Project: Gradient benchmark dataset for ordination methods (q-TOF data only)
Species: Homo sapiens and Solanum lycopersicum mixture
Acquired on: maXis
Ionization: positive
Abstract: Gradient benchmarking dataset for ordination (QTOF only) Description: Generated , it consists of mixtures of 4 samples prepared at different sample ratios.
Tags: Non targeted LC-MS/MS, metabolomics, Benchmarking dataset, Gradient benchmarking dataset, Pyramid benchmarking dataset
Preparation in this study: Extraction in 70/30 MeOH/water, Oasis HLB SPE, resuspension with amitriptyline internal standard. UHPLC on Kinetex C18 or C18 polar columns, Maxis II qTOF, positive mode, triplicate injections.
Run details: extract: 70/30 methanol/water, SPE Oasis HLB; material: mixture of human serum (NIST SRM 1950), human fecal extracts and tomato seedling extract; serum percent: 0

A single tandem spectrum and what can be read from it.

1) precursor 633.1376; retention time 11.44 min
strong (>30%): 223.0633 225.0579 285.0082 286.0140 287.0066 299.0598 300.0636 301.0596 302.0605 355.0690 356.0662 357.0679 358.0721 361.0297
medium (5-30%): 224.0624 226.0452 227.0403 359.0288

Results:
1 (633.1376): The ion is C27H30NaO16+. This ion alone may not settle the call.
Peak assignments: 361.0297: C18H10NaO7+ | 287.0066: C10H7O10+ | 227.0403: C6H11O9+ | 225.0579: C7H13O8+
